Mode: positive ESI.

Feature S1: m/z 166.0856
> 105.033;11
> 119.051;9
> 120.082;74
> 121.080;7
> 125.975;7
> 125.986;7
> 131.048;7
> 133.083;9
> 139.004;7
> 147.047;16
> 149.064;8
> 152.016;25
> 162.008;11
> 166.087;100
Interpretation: Assigned ions: 131.048 C9H7O+, 120.082 C8H10N+, 105.033 C7H5O+. Likely formula C9H11NO2 ([M+H]+, ion C9H12NO2+). It comes off at 49 s.

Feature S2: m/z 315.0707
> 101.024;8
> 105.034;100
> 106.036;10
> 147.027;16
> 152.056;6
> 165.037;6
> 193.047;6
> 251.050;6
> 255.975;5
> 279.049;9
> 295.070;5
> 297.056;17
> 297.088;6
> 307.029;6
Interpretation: The ion is C13H15O9+. This ion alone may not settle the call. It comes off at 67 s.

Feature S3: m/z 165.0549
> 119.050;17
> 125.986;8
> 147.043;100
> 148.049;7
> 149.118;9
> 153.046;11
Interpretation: Assigned ions: 147.043 C9H7O2+, 119.050 C8H7O+. The ion is C9H9O3+. Likely class: Cinnamic acids and derivatives. It comes off at 90 s.

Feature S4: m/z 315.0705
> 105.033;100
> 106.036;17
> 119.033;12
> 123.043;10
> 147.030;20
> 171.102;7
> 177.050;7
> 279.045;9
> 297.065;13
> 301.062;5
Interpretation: The ion is C13H15O9+. This ion alone may not settle the call. It comes off at 97 s.

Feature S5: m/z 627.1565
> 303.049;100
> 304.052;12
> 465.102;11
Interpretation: Fragments: 465.102 C21H21O12+, 303.049 C15H11O7+. Quercetin 3-O-sophoroside, O=c1c(OC2OC(CO)C(O)C(O)C2OC2OC(CO)C(O)C(O)C2O)c(-c2ccc(O)c(O)c2)oc2cc(O)cc(O)c12 or a close isomer (C27H30O17, [M+H]+). It comes off at 122 s.
Structure candidates for C27H30O17 [M+H]+, most likely first: q-Gal-glu, O=c1c(OC2OC(CO)C(O)C(O)C2O)c(-c2ccc(O)c(O)c2)oc2cc(OC3OC(CO)C(O)C(O)C3O)cc(O)c12, p=0.24; Quercetin 3-gentiobioside, O=c1c(OC2OC(COC3OC(CO)C(O)C(O)C3O)C(O)C(O)C2O)c(-c2ccc(O)c(O)c2)oc2cc(O)cc(O)c12, p=0.07; Quercetin 3-O-sophoroside, O=c1c(OC2OC(CO)C(O)C(O)C2OC2OC(CO)C(O)C(O)C2O)c(-c2ccc(O)c(O)c2)oc2cc(O)cc(O)c12, p=0.07; Quercetin-3,4'-O-di-beta-glucoside, O=c1c(OC2OC(CO)C(O)C(O)C2O)c(-c2ccc(OC3OC(CO)C(O)C(O)C3O)c(O)c2)oc2cc(O)cc(O)c12, p=0.04; Quercetin 3-beta-laminaribioside, O=c1c(OC2OC(CO)C(O)C(OC3OC(CO)C(O)C(O)C3O)C2O)c(-c2ccc(O)c(O)c2)oc2cc(O)cc(O)c12, p=0.04; not listed, p=0.54

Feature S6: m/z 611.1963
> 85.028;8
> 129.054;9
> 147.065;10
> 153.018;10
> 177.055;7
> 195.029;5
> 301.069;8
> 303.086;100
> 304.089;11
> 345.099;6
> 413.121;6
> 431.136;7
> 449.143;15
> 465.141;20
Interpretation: Main product ions: 465.141 C22H25O11+, 449.143 C22H25O10+, 303.086 C16H15O6+. C28H34O15, [M+H]+: Hesperidin or an isomer (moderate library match). OC1C(Oc2cc(O)c3c(c2)OC(c2ccc(OC)c(O)c2)CC3=O)OC(COC2OC(C)C(O)C(O)C2O)C(O)C1O The spectrum does not separate it from Neohesperidin (COc1ccc(C2CC(=O)c3c(O)cc(OC4OC(CO)C(O)C(O)C4OC4OC(C)C(O)C(O)C4O)cc3O2)cc1O). It comes off at 150 s.

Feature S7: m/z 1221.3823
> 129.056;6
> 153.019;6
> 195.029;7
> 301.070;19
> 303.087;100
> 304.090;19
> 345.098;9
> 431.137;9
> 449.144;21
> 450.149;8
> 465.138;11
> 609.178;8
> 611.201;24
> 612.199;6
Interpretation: The ion is C56H69O30+. It comes off at 157 s.
Structure candidates for C28H34O15 [2M+H]+, most likely first: Hesperidin, COc1ccc(C2CC(=O)c3c(O)cc(OC4OC(COC5OC(C)C(O)C(O)C5O)C(O)C(O)C4O)cc3O2)cc1O, p=0.30; Neohesperidin, COc1ccc(C2CC(=O)c3c(O)cc(OC4OC(CO)C(O)C(O)C4OC4OC(C)C(O)C(O)C4O)cc3O2)cc1O, p=0.15; Clematin, COc1cc(C2CC(=O)c3c(O)cc(OC4OC(COC5OC(C)C(O)C(O)C5O)C(O)C(O)C4O)cc3O2)ccc1O, p=0.04; not listed, p=0.51

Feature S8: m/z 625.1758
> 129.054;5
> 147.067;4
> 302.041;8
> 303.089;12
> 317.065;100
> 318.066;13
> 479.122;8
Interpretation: Main product ions: 317.065 C16H13O7+, 129.054 C6H9O3+. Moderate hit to isorhamnetin-3-O-rutinoside, COc1cc(-c2oc3cc(O)cc(O)c3c(=O)c2OC2OC(COC3OC(C)C(O)C(O)C3O)C(O)C(O)C2O)ccc1O; C28H32O16 as [M+H]+. The formula is firmer than the structure. The isomer Isorhamnetin 3-O-neohesperidoside (COc1cc(-c2oc3cc(O)cc(O)c3c(=O)c2OC2OC(CO)C(O)C(O)C2OC2OC(C)C(O)C(O)C2O)ccc1O) fits about as well. It comes off at 160 s.

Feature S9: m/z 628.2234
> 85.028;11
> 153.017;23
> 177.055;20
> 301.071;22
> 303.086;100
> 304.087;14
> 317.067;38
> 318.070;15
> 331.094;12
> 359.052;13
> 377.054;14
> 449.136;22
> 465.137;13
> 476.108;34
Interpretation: The ion is C28H38NO15+. It comes off at 163 s.

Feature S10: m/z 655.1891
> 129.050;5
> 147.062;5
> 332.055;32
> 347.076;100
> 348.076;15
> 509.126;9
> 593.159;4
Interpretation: Fragment formulas: 509.126 C23H25O13+, 347.076 C17H15O8+. The ion is C29H35O17+. It comes off at 163 s.

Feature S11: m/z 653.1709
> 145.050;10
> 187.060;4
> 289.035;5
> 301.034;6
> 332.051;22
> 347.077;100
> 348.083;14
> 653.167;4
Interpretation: Fragments: 347.077 C17H15O8+, 301.034 C15H9O7+, 145.050 C6H9O4+. The ion is C29H33O17+. It comes off at 173 s.

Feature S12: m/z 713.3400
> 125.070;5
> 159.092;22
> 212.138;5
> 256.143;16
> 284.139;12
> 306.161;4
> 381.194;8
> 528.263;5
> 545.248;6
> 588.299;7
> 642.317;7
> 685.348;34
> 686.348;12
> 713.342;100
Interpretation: Main product ions: 685.348 C36H45N8O6+, 284.139 C16H18N3O2+, 256.143 C15H18N3O+, 212.138 C10H18N3O2+, 159.092 C10H11N2+, 125.070 C6H9N2O+. Likely formula C37H44N8O7 ([M+H]+, ion C37H45N8O7+). It comes off at 234 s.
Structure candidates for C37H44N8O7 [M+H]+, most likely first: CC1NC(=O)CNC(=O)CNC(=O)C(Cc2ccccc2)NC(=O)C(Cc2c[nH]c3ccccc23)NC(=O)C2CCCN2C(=O)C2CCCN2C1=O (in silico), p=0.21; not listed, p=0.79

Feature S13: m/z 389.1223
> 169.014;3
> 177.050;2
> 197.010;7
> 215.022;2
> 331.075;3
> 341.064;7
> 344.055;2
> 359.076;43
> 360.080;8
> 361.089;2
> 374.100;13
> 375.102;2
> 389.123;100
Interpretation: Main product ions: 361.089 C18H17O8+, 359.076 C18H15O8+, 341.064 C18H13O7+, 169.014 C7H5O5+. 5-Demethylnobiletin, COc1ccc(-c2cc(=O)c3c(O)c(OC)c(OC)c(OC)c3o2)cc1OC or a close isomer (C20H20O8, [M+H]+). It comes off at 263 s.
Structure candidates for C20H20O8 [M+H]+, most likely first: 5-Demethylnobiletin, COc1ccc(-c2cc(=O)c3c(O)c(OC)c(OC)c(OC)c3o2)cc1OC, p=0.24; UNII-8YB4C23QVN, COc1ccc(-c2cc(=O)c3c(OC)c(OC)c(O)c(OC)c3o2)cc1OC, p=0.07; not listed, p=0.69

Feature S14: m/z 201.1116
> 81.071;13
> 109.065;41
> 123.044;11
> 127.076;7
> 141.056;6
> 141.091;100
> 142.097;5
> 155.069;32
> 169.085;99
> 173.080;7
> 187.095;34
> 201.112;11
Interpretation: Assigned ions: 169.085 C9H13O3+, 141.091 C8H13O2+. Likely formula C10H16O4 ([M+H]+, ion C10H17O4+). It comes off at 274 s.
Structure candidates for C10H16O4 [M+H]+, most likely first: dimethyl cyclohexanedicarboxylate, COC(=O)C1CCC(C(=O)OC)CC1, p=0.21; dimethyl cyclohexane-1,1-dicarboxylate, COC(=O)C1(C(=O)OC)CCCCC1, p=0.08; dimethyl (1R,2R)-cyclohexane-1,2-dicarboxylate, COC(=O)C1CCCCC1C(=O)OC, p=0.04; dimethyl 3-methylcyclopentane-1,1-dicarboxylate, COC(=O)C1(C(=O)OC)CCC(C)C1, p=0.04; not listed, p=0.63

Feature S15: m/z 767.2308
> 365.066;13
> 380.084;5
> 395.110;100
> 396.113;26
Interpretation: The ion is C40H40NaO14+. It comes off at 290 s.

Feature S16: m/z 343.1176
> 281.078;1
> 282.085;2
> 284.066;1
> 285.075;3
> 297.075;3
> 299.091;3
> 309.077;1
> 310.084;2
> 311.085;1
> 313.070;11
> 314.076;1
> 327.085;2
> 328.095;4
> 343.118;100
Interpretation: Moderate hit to Scutellarein tetramethyl ether, c1(OC)c(OC)cc2oc(-c3ccc(OC)cc3)cc(=O)c2c1OC; C19H18O6 as [M+H]+. The formula is firmer than the structure. The spectrum does not separate it from 7,3',4',5'-tetramethoxyflavone (COc1ccc2c(=O)cc(-c3cc(OC)c(OC)c(OC)c3)oc2c1). It comes off at 319 s.

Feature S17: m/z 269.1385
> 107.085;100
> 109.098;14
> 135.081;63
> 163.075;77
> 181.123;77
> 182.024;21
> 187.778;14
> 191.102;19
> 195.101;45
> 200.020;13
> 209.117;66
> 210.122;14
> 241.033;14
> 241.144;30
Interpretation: Assigned ions: 209.117 C12H17O3+, 195.101 C11H15O3+, 181.123 C11H17O2+, 163.075 C10H11O2+, 135.081 C9H11O+, 107.085 C8H11+. The ion is C14H21O5+. It comes off at 340 s.

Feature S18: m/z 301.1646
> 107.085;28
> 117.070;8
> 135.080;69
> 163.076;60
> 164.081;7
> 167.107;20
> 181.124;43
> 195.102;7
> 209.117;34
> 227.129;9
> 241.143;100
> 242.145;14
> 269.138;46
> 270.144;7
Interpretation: Assigned ions: 241.143 C13H21O4+, 163.076 C10H11O2+, 135.080 C9H11O+. Likely formula C15H24O6 ([M+H]+, ion C15H25O6+). It comes off at 341 s.

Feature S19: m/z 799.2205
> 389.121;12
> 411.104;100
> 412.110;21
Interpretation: The ion is C40H40NaO16+. It comes off at 363 s.

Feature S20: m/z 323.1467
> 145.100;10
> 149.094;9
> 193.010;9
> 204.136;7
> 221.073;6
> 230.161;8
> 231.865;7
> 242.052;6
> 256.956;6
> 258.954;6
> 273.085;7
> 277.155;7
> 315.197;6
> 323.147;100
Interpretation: No annotation. It comes off at 393 s.

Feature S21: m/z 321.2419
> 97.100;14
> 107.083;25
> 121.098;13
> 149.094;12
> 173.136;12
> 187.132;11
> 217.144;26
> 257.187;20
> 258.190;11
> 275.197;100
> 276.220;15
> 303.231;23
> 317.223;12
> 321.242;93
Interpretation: Fragment formulas: 303.231 C20H31O2+, 275.197 C18H27O2+, 257.187 C18H25O+, 97.100 C7H13+. The ion is C20H33O3+. It comes off at 460 s.

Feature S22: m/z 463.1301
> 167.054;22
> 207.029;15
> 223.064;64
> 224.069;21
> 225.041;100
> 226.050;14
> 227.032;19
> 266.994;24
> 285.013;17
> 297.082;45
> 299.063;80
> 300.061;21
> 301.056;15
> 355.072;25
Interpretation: Fragment formulas: 301.056 C16H8F3N2O+, 167.054 C6H12FO2S+. The ion is C23H22F3N2O3S+. It comes off at 554 s.

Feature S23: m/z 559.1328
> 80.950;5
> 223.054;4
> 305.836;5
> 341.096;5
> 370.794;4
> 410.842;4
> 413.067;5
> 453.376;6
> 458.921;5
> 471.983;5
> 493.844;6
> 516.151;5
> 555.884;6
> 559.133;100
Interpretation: No confident match or formula. It comes off at 622 s.

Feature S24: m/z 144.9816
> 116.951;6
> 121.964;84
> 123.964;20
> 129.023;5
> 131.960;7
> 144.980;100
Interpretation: Not annotated. It comes off at 646 s.

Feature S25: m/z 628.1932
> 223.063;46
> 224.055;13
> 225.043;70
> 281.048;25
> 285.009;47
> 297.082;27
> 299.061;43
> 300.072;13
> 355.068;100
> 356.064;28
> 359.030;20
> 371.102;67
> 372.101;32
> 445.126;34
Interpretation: Fragments: 355.068 C8H19O15+, 285.009 C7H9O12+. Formula only (level 4): ion C27H34NO16+; adduct uncertain. It comes off at 677 s.

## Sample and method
Organism or sample type: Citrus sinensis
Acquired on: maXis 4G
Run details: material: leaf; extract: ethanol (100%)
Data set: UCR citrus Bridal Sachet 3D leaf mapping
